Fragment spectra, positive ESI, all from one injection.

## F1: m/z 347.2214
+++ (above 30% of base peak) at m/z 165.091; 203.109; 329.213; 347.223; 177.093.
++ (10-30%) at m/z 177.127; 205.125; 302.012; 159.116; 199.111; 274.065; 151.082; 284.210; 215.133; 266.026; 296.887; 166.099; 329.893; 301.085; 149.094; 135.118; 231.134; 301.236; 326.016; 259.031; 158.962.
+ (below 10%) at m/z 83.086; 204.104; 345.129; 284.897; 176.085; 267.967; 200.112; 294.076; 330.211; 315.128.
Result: The ion is C21H31O4+. Eluted at 210 s.
Candidates for C21H30O4 [M+H]+, with the chance of each: CCOC(=O)C(C)=CCCC1(C)CCc2c(C)c(O)c(C)c(C)c2O1 (0.19); 7'-carboxy-alpha-tocotrienol, CC(=CCCC1(C)CCc2c(C)c(O)c(C)c(C)c2O1)CCC(=O)O (0.15); other (0.66)
Peaks: m/z 347.223 precursor; m/z 329.213 C21H29O3+ loss of H2O; m/z 203.109 C13H15O2+; m/z 199.111 C14H15O+; m/z 177.127 C12H17O+; m/z 177.093 C11H13O2+; m/z 165.091 C10H13O2+; m/z 159.116 C12H15+; m/z 135.118 C10H15+; m/z 83.086 C6H11+

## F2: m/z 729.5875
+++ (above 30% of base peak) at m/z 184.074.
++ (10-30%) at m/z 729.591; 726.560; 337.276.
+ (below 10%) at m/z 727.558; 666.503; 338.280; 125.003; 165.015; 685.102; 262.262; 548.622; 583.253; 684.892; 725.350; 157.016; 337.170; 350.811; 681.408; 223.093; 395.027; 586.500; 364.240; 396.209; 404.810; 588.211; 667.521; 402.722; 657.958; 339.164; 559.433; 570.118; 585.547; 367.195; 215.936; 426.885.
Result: sphingomyelin; SM 36:2;O2; C41H81N2O6P; [M+H]+. Eluted at 314 s.

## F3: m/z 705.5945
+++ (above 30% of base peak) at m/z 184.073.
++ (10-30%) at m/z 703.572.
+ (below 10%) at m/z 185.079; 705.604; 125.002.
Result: Lipid: SM 34:0;O2 (C39H81N2O6P, [M+H]+). Eluted at 339 s.
Peaks: m/z 184.073 C5H15NO4P+

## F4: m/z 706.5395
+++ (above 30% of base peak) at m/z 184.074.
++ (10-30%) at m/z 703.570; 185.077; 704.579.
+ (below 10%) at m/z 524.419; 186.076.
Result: phosphatidylcholine; PC 30:0; C38H76NO8P; [M+H]+. Eluted at 341 s.

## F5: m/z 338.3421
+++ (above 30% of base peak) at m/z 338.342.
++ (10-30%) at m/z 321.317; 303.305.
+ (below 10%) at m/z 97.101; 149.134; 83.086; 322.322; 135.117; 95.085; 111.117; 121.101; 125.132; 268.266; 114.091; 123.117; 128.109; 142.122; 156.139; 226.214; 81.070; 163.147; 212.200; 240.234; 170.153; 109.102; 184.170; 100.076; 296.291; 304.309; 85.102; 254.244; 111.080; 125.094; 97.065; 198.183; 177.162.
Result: The ion is C22H44NO+. Class: Fatty Acyls. Possibly formed in the source. Eluted at 357 s.
Peaks: m/z 338.342 precursor; m/z 321.317 C22H41O+ loss of NH3; m/z 303.305 C22H39+ loss of H2O + NH3; m/z 268.266 C17H34NO+ loss of C5H10; m/z 240.234 C15H30NO+ loss of C7H14; m/z 226.214 C14H28NO+; m/z 212.200 C13H26NO+; m/z 198.183 C12H24NO+; m/z 184.170 C11H22NO+; m/z 177.162 C13H21+; m/z 170.153 C10H20NO+; m/z 163.147 C12H19+; m/z 156.139 C9H18NO+; m/z 149.134 C11H17+; m/z 142.122 C8H16NO+; m/z 135.117 C10H15+; m/z 128.109 C7H14NO+; m/z 125.132 C9H17+; m/z 123.117 C9H15+; m/z 121.101 C9H13+; m/z 114.091 C6H12NO+; m/z 111.117 C8H15+; m/z 111.080 C7H11O+; m/z 109.102 C8H13+; m/z 100.076 C5H10NO+; m/z 97.101 C7H13+; m/z 97.065 C6H9O+; m/z 95.085 C7H11+; m/z 85.102 C6H13+; m/z 83.086 C6H11+; m/z 81.070 C6H9+

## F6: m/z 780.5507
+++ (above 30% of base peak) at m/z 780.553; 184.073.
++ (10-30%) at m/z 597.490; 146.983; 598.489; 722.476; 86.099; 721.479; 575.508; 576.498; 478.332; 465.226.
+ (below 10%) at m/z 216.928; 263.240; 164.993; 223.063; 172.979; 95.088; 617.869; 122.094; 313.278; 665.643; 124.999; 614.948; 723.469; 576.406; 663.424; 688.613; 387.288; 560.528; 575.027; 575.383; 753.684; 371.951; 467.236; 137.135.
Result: The ion is C42H80NNaO8P+. Class: Glycerophospholipids. Another ion of the same compound would help confirm this. Eluted at 439 s.
Peaks: m/z 780.553 precursor; m/z 722.476 C38H70NNaO8P+ loss of C4H10; m/z 721.479 C39H71NaO8P+ loss of C3H9N; m/z 575.508 C37H67O4+; m/z 575.383 C32H57NaO5P+; m/z 263.240 C18H31O+; m/z 164.993 C2H7NaO5P+; m/z 122.094 C6H13NNa+

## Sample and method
Organism: Homo sapiens
Instrument: maXis
Preparation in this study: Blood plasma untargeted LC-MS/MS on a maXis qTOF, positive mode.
Sample metadata: material: blood plasma; treatment: probe drugs (omeprazole, dextromethorphan, caffeine, midazolam); time: 005 min after dosing; method: LC-MS/MS positive mode maXis; clinical group: before antibiotics
Title: INN - Drug Metabolism Blood
Tags: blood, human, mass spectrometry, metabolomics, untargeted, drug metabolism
